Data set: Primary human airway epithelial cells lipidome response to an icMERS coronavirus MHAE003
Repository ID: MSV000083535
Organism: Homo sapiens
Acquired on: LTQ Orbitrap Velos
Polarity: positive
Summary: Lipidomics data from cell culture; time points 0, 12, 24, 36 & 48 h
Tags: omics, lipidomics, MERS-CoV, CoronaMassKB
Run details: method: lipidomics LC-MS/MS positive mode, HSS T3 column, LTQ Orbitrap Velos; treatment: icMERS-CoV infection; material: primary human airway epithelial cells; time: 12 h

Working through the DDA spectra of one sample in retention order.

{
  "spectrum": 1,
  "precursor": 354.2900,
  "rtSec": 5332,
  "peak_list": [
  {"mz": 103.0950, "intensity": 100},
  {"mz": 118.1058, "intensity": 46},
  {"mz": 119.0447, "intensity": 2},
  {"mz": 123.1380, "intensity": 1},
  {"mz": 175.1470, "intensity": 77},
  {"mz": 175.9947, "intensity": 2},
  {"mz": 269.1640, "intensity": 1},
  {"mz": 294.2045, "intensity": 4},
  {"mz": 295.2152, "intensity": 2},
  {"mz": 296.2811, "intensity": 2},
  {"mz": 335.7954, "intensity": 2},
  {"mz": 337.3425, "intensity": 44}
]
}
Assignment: Unassigned.

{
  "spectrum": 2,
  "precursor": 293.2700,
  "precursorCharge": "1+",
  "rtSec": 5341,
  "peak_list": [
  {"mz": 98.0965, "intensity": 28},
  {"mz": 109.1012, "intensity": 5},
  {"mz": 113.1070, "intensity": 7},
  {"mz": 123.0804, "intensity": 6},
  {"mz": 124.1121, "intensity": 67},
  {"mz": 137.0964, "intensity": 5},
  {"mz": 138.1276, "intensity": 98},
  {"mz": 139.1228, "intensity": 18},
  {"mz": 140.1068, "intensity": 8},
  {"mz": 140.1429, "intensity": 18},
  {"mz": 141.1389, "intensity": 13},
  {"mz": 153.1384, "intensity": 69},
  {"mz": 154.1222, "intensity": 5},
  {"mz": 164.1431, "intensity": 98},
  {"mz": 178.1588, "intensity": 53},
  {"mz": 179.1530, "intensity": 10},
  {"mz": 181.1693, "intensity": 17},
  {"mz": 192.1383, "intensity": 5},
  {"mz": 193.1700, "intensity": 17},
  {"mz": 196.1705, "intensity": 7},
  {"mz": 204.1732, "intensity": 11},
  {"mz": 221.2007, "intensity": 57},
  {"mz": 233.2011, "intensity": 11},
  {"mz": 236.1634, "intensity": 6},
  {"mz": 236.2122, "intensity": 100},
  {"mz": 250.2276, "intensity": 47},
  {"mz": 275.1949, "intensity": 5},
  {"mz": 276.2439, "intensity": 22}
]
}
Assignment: Likely formula C17H32N4 ([M+H]+, ion C17H33N4+).
Assigned peaks: 98.0965 C6H12N+ loss of C11H21N3; 109.1012 C8H13+ loss of C9H20N4; 113.1070 C6H13N2+ loss of C11H20N2; 124.1121 C8H14N+ loss of C9H19N3; 138.1276 C9H16N+ loss of C8H17N3; 139.1228 C8H15N2+ loss of C9H18N2; 140.1429 C9H18N+ loss of C8H15N3; 141.1389 C8H17N2+ loss of C9H16N2; 153.1384 C9H17N2+ loss of C8H16N2; 164.1431 C11H18N+ loss of C6H15N3; 178.1588 C12H20N+ loss of C5H13N3; 181.1693 C11H21N2+ loss of C6H12N2; 193.1700 C12H21N2+ loss of C5H12N2; 221.2007 C14H25N2+ loss of C3H8N2; 233.2011 C15H25N2+ loss of C2H8N2; 236.2122 C14H26N3+ loss of C3H7N; 250.2276 C15H28N3+ loss of C2H5N; 276.2439 C17H30N3+ loss of NH3

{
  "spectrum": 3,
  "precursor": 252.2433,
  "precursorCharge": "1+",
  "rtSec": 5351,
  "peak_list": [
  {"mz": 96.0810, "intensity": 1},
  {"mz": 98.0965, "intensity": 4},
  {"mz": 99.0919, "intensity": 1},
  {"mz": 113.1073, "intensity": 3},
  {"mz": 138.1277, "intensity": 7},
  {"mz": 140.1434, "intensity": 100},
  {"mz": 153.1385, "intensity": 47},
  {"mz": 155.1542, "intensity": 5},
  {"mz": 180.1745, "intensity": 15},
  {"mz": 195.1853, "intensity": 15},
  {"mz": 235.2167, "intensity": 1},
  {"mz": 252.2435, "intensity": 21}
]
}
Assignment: Likely formula C15H29N3 ([M+H]+, ion C15H30N3+).
Assigned peaks: 138.1277 C9H16N+ loss of C6H14N2; 140.1434 C9H18N+ loss of C6H12N2; 153.1385 C9H17N2+ loss of C6H13N; 155.1542 C9H19N2+ loss of C6H11N; 180.1745 C12H22N+ loss of C3H8N2; 195.1853 C12H23N2+ loss of C3H7N; 252.2435 C15H30N3+ (precursor)

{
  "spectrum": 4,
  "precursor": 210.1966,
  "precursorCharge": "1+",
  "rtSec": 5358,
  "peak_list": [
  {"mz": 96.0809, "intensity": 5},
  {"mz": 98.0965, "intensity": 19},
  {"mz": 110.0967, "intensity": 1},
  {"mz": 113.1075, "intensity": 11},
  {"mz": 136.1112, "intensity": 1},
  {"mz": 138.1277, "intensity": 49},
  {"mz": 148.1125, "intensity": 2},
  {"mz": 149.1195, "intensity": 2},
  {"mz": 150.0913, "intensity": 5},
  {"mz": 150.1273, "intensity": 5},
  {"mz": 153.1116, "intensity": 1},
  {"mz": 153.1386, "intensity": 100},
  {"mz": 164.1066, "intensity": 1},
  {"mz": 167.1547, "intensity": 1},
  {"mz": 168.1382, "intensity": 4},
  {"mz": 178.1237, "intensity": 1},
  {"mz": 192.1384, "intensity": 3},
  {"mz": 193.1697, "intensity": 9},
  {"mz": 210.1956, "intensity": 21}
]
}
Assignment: Likely formula C12H23N3 ([M+H]+, ion C12H24N3+).
Assigned peaks: 96.0809 C6H10N+ loss of C6H14N2; 98.0965 C6H12N+ loss of C6H12N2; 113.1075 C6H13N2+ loss of C6H11N; 138.1277 C9H16N+ loss of C3H8N2; 150.1273 C10H16N+ loss of C2H8N2; 153.1386 C9H17N2+ loss of C3H7N; 193.1697 C12H21N2+ loss of NH3; 210.1956 C12H24N3+ (precursor)

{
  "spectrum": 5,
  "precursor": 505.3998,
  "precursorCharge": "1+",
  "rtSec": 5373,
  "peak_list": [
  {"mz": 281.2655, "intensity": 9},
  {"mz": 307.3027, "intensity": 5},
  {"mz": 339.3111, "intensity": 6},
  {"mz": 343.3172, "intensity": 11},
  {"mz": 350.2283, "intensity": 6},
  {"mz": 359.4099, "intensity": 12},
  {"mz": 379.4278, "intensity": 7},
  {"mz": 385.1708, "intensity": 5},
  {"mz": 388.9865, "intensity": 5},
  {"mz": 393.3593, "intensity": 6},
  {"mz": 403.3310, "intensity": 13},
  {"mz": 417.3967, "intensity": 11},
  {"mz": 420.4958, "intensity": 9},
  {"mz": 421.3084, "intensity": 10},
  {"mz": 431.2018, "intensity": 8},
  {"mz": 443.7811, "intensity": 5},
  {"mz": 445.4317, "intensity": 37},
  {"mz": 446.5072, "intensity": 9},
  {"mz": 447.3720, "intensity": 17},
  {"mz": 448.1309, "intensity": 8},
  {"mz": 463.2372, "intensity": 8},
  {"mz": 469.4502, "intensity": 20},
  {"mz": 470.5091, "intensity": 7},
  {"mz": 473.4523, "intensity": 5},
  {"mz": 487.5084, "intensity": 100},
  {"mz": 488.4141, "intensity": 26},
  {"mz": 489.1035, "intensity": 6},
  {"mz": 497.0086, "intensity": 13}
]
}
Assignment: Unassigned.

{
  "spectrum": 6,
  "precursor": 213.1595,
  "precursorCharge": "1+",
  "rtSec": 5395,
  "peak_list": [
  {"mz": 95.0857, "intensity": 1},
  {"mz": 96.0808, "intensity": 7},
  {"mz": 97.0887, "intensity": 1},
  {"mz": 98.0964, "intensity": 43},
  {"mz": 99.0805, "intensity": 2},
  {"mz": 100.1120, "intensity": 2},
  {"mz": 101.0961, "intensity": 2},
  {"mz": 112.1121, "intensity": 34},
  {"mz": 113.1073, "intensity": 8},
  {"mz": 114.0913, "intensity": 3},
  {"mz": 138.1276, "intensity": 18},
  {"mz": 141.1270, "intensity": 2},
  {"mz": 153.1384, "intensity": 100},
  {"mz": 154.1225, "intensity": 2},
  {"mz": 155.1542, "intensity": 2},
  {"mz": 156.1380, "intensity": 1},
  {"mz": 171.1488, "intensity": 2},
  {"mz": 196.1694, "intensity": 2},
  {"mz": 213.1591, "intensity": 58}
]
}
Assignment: Likely formula C11H20N2O2 ([M+H]+, ion C11H21N2O2+).
Assigned peaks: 96.0808 C6H10N+ loss of C5H11NO2; 98.0964 C6H12N+ loss of C5H9NO2; 112.1121 C7H14N+ loss of C4H7NO2; 113.1073 C6H13N2+ loss of C5H8O2; 138.1276 C9H16N+ loss of C2H5NO2; 153.1384 C9H17N2+ loss of C2H4O2; 213.1591 C11H21N2O2+ (precursor)
